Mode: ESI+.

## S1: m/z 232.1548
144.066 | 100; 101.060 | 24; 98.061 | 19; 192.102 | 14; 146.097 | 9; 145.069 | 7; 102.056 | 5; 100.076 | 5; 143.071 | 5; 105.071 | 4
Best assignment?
Ion formula C11H22NO4+; adduct and structure open. Retention time: 341 s.
Peaks: 146.097 = C10H12N+ loss of CH10O4; 144.066 = C6H10NO3+ loss of C5H12O; 143.071 = C7H11O3+ loss of C4H11NO; 102.056 = C4H8NO2+; 101.060 = C5H9O2+; 100.076 = C5H10NO+; 98.061 = C5H8NO+

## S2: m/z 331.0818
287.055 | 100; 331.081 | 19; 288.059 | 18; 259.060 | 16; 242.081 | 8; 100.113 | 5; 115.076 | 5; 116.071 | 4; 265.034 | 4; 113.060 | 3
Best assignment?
Unassigned. Retention time: 359 s.

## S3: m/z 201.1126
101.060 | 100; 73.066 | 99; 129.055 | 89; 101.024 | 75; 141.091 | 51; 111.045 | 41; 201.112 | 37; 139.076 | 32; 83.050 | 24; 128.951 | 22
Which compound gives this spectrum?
Ion formula C10H17O4+; adduct and structure open. Retention time: 311 s.
Peaks: 201.112 = C10H17O4+ (precursor); 141.091 = C8H13O2+ loss of C2H4O2; 139.076 = C8H11O2+ loss of C2H6O2; 129.055 = C6H9O3+ loss of C4H8O; 111.045 = C6H7O2+ loss of C4H10O2; 101.060 = C5H9O2+; 101.024 = C4H5O3+; 83.050 = C5H7O+; 73.066 = C4H9O+

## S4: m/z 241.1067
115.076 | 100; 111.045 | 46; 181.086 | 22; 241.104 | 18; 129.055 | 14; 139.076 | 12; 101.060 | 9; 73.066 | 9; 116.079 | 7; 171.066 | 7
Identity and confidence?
Ion formula C12H17O5+; adduct and structure open. Retention time: 309 s.
Peaks: 181.086 = C10H13O3+ loss of C2H4O2; 171.066 = C8H11O4+ loss of C4H6O; 139.076 = C8H11O2+; 129.055 = C6H9O3+; 115.076 = C6H11O2+; 111.045 = C6H7O2+; 101.060 = C5H9O2+; 73.066 = C4H9O+

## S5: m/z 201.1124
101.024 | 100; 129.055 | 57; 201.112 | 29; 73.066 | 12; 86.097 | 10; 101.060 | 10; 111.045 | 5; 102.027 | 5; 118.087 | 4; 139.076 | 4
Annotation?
Ion formula C10H17O4+; adduct and structure open. Retention time: 321 s.
Peaks: 201.112 = C10H17O4+ (precursor); 139.076 = C8H11O2+ loss of C2H6O2; 129.055 = C6H9O3+ loss of C4H8O; 111.045 = C6H7O2+ loss of C4H10O2; 101.060 = C5H9O2+; 101.024 = C4H5O3+; 73.066 = C4H9O+

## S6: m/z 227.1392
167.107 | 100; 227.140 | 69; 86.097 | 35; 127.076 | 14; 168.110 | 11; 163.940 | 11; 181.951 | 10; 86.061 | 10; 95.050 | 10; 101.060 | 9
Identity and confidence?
Likely formula C11H18N2O3 ([M+H]+, ion C11H19N2O3+). Likely class: Carboxylic acids and derivatives. Retention time: 343 s.
Peaks: 227.140 = C11H19N2O3+ (precursor); 167.107 = C10H15O2+ loss of CH4N2O; 127.076 = C7H11O2+; 101.060 = C5H9O2+; 95.050 = C6H7O+; 86.097 = C5H12N+; 86.061 = C4H8NO+

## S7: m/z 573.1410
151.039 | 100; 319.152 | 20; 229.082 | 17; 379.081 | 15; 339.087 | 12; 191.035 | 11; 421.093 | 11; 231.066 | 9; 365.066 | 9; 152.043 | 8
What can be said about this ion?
Unassigned. Retention time: 393 s.

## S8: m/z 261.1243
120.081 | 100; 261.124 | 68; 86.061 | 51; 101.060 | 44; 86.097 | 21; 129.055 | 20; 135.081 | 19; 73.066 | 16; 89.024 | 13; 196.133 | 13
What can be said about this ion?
Likely formula C14H16N2O3 ([M+H]+, ion C14H17N2O3+). Likely class: Carboxylic acids and derivatives. Retention time: 312 s.
Peaks: 261.124 = C14H17N2O3+ (precursor); 135.081 = C9H11O+; 129.055 = C6H9O3+; 120.081 = C8H10N+; 101.060 = C5H9O2+; 89.024 = C3H5O3+; 86.097 = C5H12N+; 86.061 = C4H8NO+; 73.066 = C4H9O+
Structure candidates for C14H16N2O3 [M+H]+, most likely first: 9% cyclo(Phe-4-Hyp), O=C1C(Cc2ccccc2)N=C(O)C2CC(O)CN12; 9% cyclo(-L-Phe-D-6-Hyp), O=C1C(Cc2ccccc2)N=C(O)C2(O)CCCN12; 82% not listed

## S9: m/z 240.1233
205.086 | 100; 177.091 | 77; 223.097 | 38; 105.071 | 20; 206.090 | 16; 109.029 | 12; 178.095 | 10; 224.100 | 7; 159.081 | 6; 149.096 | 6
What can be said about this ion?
Likely formula C12H14O4 ([M+NH4]+, ion C12H18NO4+). Retention time: 367 s.
Peaks: 223.097 = C12H15O4+ loss of NH3; 205.086 = C12H13O3+ loss of H2O + NH3; 177.091 = C11H13O2+ loss of CH5NO2; 159.081 = C11H11O+ loss of CH7NO3; 149.096 = C10H13O+ loss of C2H5NO3; 109.029 = C6H5O2+; 105.071 = C8H9+

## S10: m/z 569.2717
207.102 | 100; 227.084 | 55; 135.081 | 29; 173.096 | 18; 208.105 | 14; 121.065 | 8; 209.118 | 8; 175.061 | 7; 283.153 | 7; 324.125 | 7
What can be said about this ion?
Not annotated. Retention time: 388 s.

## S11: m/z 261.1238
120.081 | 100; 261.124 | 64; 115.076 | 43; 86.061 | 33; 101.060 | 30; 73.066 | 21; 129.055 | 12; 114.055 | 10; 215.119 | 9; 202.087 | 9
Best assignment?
Likely formula C14H16N2O3 ([M+H]+, ion C14H17N2O3+). Likely class: Carboxylic acids and derivatives. Retention time: 324 s.
Peaks: 261.124 = C14H17N2O3+ (precursor); 215.119 = C13H15N2O+ loss of CH2O2; 202.087 = C12H12NO2+ loss of C2H5NO; 129.055 = C6H9O3+; 120.081 = C8H10N+; 115.076 = C6H11O2+; 114.055 = C5H8NO2+; 101.060 = C5H9O2+; 86.061 = C4H8NO+; 73.066 = C4H9O+
Structure candidates for C14H16N2O3 [M+H]+, most likely first: 9% cyclo(Phe-4-Hyp), O=C1C(Cc2ccccc2)N=C(O)C2CC(O)CN12; 9% cyclo(-L-Phe-D-6-Hyp), O=C1C(Cc2ccccc2)N=C(O)C2(O)CCCN12; 82% not listed

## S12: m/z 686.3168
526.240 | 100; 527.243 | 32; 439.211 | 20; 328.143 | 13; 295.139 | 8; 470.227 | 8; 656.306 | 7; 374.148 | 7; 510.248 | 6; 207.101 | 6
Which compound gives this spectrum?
No confident match or formula. Retention time: 363 s.

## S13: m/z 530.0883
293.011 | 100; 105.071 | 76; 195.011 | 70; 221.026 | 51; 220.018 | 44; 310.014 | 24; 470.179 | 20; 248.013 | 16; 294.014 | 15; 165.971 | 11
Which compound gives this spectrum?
No annotation. Retention time: 350 s.

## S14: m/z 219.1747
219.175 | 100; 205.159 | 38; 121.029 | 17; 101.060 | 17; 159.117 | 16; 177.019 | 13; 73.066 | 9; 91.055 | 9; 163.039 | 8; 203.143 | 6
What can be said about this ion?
Ion formula C15H23O+; adduct and structure open. Retention time: 331 s.
Peaks: 219.175 = C15H23O+ (precursor); 205.159 = C14H21O+ loss of CH2; 203.143 = C14H19O+ loss of CH4; 159.117 = C12H15+ loss of C3H8O; 91.055 = C7H7+; 73.066 = C4H9O+
Structure candidates for C15H24O2 [M+H-H2O]+, most likely first: 12% 2,6-di-tert-butyl-4-methoxyphenol, COc1cc(C(C)(C)C)c(O)c(C(C)(C)C)c1; 10% 3,5-Di-tert-butyl-4-hydroxybenzyl alcohol, CC(C)(C)c1cc(CO)cc(C(C)(C)C)c1O; 78% not listed

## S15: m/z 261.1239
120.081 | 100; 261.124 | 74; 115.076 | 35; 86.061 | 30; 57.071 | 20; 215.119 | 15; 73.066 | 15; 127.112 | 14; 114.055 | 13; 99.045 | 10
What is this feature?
Likely formula C14H16N2O3 ([M+H]+, ion C14H17N2O3+). Likely class: Carboxylic acids and derivatives. Retention time: 390 s.
Peaks: 261.124 = C14H17N2O3+ (precursor); 215.119 = C13H15N2O+ loss of CH2O2; 120.081 = C8H10N+; 115.076 = C6H11O2+; 114.055 = C5H8NO2+; 99.045 = C5H7O2+; 86.061 = C4H8NO+; 73.066 = C4H9O+; 57.071 = C4H9+
Structure candidates for C14H16N2O3 [M+H]+, most likely first: 27% cyclo(-L-Phe-D-6-Hyp), O=C1C(Cc2ccccc2)N=C(O)C2(O)CCCN12; 25% cyclo(Phe-4-Hyp), O=C1C(Cc2ccccc2)N=C(O)C2CC(O)CN12; 4% 3S-hydroxylcyclo(S-Pro-S-Phe), O=C1NC(Cc2ccccc2)C(=O)N2C(O)CCC12; 3% O=C1NC(Cc2ccccc2)C(=O)N2CCC(O)C12; 41% not listed

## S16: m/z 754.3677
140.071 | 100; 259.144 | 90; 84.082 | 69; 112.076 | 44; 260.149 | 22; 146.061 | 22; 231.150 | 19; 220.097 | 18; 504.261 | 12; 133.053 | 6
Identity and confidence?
No annotation. Retention time: 322 s.

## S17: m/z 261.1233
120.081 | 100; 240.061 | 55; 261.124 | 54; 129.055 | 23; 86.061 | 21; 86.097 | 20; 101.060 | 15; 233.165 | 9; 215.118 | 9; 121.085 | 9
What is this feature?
Likely formula C14H16N2O3 ([M+H]+, ion C14H17N2O3+). Likely class: Carboxylic acids and derivatives. Retention time: 346 s.
Peaks: 261.124 = C14H17N2O3+ (precursor); 215.118 = C13H15N2O+ loss of CH2O2; 129.055 = C6H9O3+; 120.081 = C8H10N+; 101.060 = C5H9O2+; 86.097 = C5H12N+; 86.061 = C4H8NO+
Structure candidates for C14H16N2O3 [M+H]+, most likely first: 44% cyclo(Phe-4-Hyp), O=C1C(Cc2ccccc2)N=C(O)C2CC(O)CN12; 29% cyclo(-L-Phe-D-6-Hyp), O=C1C(Cc2ccccc2)N=C(O)C2(O)CCCN12; 6% 3S-hydroxylcyclo(S-Pro-S-Phe), O=C1NC(Cc2ccccc2)C(=O)N2C(O)CCC12; 21% not listed

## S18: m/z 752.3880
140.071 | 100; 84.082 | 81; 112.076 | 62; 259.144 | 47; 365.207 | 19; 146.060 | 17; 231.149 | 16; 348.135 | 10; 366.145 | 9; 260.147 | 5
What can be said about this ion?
Unassigned. Retention time: 359 s.

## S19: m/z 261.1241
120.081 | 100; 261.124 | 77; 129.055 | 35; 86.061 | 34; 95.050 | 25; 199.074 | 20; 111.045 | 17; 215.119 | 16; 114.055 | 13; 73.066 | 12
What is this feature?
Likely formula C14H16N2O3 ([M+H]+, ion C14H17N2O3+). Likely class: Carboxylic acids and derivatives. Retention time: 369 s.
Peaks: 261.124 = C14H17N2O3+ (precursor); 215.119 = C13H15N2O+ loss of CH2O2; 129.055 = C6H9O3+; 120.081 = C8H10N+; 114.055 = C5H8NO2+; 111.045 = C6H7O2+; 95.050 = C6H7O+; 86.061 = C4H8NO+; 73.066 = C4H9O+
Structure candidates for C14H16N2O3 [M+H]+, most likely first: 27% cyclo(Phe-4-Hyp), O=C1C(Cc2ccccc2)N=C(O)C2CC(O)CN12; 26% cyclo(-L-Phe-D-6-Hyp), O=C1C(Cc2ccccc2)N=C(O)C2(O)CCCN12; 6% 3S-hydroxylcyclo(S-Pro-S-Phe), O=C1NC(Cc2ccccc2)C(=O)N2C(O)CCC12; 41% not listed

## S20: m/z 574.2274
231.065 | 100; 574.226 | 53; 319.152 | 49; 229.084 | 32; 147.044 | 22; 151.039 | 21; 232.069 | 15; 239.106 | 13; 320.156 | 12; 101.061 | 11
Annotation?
Not annotated. Retention time: 382 s.

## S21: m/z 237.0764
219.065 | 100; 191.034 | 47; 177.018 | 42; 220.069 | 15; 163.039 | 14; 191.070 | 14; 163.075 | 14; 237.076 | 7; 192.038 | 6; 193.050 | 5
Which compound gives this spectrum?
Ion formula C12H13O5+; adduct and structure open. Likely class: Isocoumarins and derivatives. Retention time: 324 s.
Peaks: 237.076 = C12H13O5+ (precursor); 219.065 = C12H11O4+ loss of H2O; 193.050 = C10H9O4+ loss of C2H4O; 191.070 = C11H11O3+ loss of CH2O2; 191.034 = C10H7O4+ loss of C2H6O; 177.018 = C9H5O4+ loss of C3H8O; 163.075 = C10H11O2+ loss of C2H2O3; 163.039 = C9H7O3+ loss of C3H6O2

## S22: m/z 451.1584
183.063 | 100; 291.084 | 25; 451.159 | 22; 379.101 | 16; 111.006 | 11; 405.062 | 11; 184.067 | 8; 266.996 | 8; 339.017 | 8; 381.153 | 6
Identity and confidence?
Not annotated. Retention time: 318 s.

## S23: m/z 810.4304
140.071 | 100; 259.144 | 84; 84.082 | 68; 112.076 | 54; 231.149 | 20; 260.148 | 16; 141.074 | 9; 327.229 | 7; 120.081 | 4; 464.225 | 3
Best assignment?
Unassigned. Retention time: 393 s.

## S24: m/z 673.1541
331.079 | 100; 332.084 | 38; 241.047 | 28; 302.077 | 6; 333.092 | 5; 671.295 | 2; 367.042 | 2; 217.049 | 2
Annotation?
Unassigned. Retention time: 323 s.

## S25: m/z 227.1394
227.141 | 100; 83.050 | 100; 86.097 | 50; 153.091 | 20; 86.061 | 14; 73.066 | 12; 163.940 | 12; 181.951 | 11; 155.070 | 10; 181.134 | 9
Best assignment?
Likely formula C11H18N2O3 ([M+H]+, ion C11H19N2O3+). Likely class: Carboxylic acids and derivatives. Retention time: 374 s.
Peaks: 227.141 = C11H19N2O3+ (precursor); 181.134 = C10H17N2O+ loss of CH2O2; 155.070 = C8H11O3+ loss of C3H8N2; 153.091 = C9H13O2+ loss of C2H6N2O; 86.097 = C5H12N+; 86.061 = C4H8NO+; 83.050 = C5H7O+; 73.066 = C4H9O+

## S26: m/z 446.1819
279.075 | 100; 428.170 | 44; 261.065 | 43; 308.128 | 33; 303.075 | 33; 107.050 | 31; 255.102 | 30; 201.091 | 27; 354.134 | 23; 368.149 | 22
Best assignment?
Tentative composition C23H28NO8+. Retention time: 339 s.
Peaks: 428.170 = C23H26NO7+ loss of H2O; 368.149 = C21H22NO5+ loss of C2H6O3; 354.134 = C20H20NO5+ loss of C3H8O3; 308.128 = C19H18NO3+; 303.075 = C15H13NO6+•; 279.075 = C13H13NO6+•; 261.065 = C13H11NO5+•; 255.102 = C16H15O3+; 201.091 = C13H13O2+; 107.050 = C7H7O+

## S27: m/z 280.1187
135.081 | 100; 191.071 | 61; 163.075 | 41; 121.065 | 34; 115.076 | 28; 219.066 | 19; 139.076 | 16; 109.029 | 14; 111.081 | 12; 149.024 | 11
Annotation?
Ion C14H18NO5+; neutral C14H17NO5, RDBE 7; structure open. Retention time: 309 s.
Peaks: 219.066 = C12H11O4+ loss of C2H7NO; 191.071 = C11H11O3+ loss of C3H7NO2; 163.075 = C10H11O2+; 149.024 = C8H5O3+; 139.076 = C8H11O2+; 135.081 = C9H11O+; 121.065 = C8H9O+; 115.076 = C6H11O2+; 111.081 = C7H11O+; 109.029 = C6H5O2+

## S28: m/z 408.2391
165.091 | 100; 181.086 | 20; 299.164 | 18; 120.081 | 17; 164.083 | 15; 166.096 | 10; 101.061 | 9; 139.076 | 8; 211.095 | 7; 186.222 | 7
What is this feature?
Likely formula C22H30O6 ([M+NH4]+, ion C22H34NO6+). Retention time: 329 s.
Peaks: 299.164 = C19H23O3+; 186.222 = C12H28N+; 181.086 = C10H13O3+; 165.091 = C10H13O2+; 164.083 = C10H12O2+•; 139.076 = C8H11O2+; 101.061 = C5H9O2+

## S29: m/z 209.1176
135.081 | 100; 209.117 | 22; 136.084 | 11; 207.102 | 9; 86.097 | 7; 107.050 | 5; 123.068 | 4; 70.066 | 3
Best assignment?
Ion formula C12H17O3+; adduct and structure open. Retention time: 360 s.
Peaks: 209.117 = C12H17O3+ (precursor); 135.081 = C9H11O+ loss of C3H6O2; 107.050 = C7H7O+

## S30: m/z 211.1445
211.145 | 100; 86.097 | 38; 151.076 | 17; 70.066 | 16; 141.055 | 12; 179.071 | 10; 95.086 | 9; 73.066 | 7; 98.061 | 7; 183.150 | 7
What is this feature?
Ion formula C11H19N2O2+; adduct and structure open. Likely class: Carboxylic acids and derivatives. Retention time: 354 s.
Peaks: 211.145 = C11H19N2O2+ (precursor); 183.150 = C10H19N2O+ loss of CO; 151.076 = C9H11O2+ loss of C2H8N2; 98.061 = C5H8NO+; 95.086 = C7H11+; 86.097 = C5H12N+; 73.066 = C4H9O+; 70.066 = C4H8N+

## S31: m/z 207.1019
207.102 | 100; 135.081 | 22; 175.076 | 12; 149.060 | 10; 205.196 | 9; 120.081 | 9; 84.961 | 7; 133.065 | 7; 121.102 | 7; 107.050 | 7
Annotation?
Formula only (level 4): ion C12H15O3+; adduct uncertain. Retention time: 344 s.
Peaks: 207.102 = C12H15O3+ (precursor); 175.076 = C11H11O2+ loss of CH4O; 149.060 = C9H9O2+ loss of C3H6O; 135.081 = C9H11O+ loss of C3H4O2; 133.065 = C9H9O+ loss of C3H6O2; 121.102 = C9H13+ loss of C3H2O3; 107.050 = C7H7O+

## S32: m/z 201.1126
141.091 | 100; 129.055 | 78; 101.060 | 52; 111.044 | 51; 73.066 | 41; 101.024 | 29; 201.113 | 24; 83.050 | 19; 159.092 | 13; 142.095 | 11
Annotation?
Ion formula C10H17O4+; adduct and structure open. Retention time: 361 s.
Peaks: 201.113 = C10H17O4+ (precursor); 141.091 = C8H13O2+ loss of C2H4O2; 129.055 = C6H9O3+ loss of C4H8O; 111.044 = C6H7O2+ loss of C4H10O2; 101.060 = C5H9O2+; 101.024 = C4H5O3+; 83.050 = C5H7O+; 73.066 = C4H9O+

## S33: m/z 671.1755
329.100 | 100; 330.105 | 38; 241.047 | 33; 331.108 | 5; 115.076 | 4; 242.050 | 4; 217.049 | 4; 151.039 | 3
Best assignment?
Unassigned. Retention time: 394 s.

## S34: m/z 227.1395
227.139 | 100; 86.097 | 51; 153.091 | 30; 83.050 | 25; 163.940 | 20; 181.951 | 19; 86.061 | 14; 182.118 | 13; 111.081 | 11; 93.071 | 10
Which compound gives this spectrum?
Likely formula C11H18N2O3 ([M+H]+, ion C11H19N2O3+). Likely class: Carboxylic acids and derivatives. Retention time: 396 s.
Peaks: 227.139 = C11H19N2O3+ (precursor); 182.118 = C10H16NO2+ loss of CH3NO; 153.091 = C9H13O2+ loss of C2H6N2O; 111.081 = C7H11O+; 93.071 = C7H9+; 86.097 = C5H12N+; 86.061 = C4H8NO+; 83.050 = C5H7O+

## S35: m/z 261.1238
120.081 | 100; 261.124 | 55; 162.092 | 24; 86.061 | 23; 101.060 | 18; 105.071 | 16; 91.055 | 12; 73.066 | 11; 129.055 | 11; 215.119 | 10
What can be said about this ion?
Ion formula C14H17N2O3+; adduct and structure open. Likely class: Carboxylic acids and derivatives. Retention time: 358 s.
Peaks: 261.124 = C14H17N2O3+ (precursor); 215.119 = C13H15N2O+ loss of CH2O2; 162.092 = C10H12NO+ loss of C4H5NO2; 129.055 = C6H9O3+; 120.081 = C8H10N+; 105.071 = C8H9+; 101.060 = C5H9O2+; 91.055 = C7H7+; 86.061 = C4H8NO+; 73.066 = C4H9O+

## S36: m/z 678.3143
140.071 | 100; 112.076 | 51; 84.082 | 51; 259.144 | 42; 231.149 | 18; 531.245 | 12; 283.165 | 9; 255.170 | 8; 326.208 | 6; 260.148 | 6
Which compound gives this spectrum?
Unknown. Retention time: 353 s.

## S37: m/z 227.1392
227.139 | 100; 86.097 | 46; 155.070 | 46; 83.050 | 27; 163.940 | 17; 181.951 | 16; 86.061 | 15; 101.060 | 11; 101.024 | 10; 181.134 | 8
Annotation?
Likely formula C11H18N2O3 ([M+H]+, ion C11H19N2O3+). Likely class: Carboxylic acids and derivatives. Retention time: 363 s.
Peaks: 227.139 = C11H19N2O3+ (precursor); 181.134 = C10H17N2O+ loss of CH2O2; 155.070 = C8H11O3+ loss of C3H8N2; 101.060 = C5H9O2+; 101.024 = C4H5O3+; 86.097 = C5H12N+; 86.061 = C4H8NO+; 83.050 = C5H7O+

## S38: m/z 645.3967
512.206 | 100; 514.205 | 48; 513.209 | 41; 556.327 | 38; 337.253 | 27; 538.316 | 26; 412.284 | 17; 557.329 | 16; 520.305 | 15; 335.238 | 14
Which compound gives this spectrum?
Unknown. Retention time: 367 s.

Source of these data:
Organism: Fusarium fujikuroi
Acquired on: Q Exactive
Sample metadata: material: culture extract; treatment: unconditioned medium control; medium: low-nitrogen ICI medium (6 mM NH4NO3)
Data set: Fusarium
Repository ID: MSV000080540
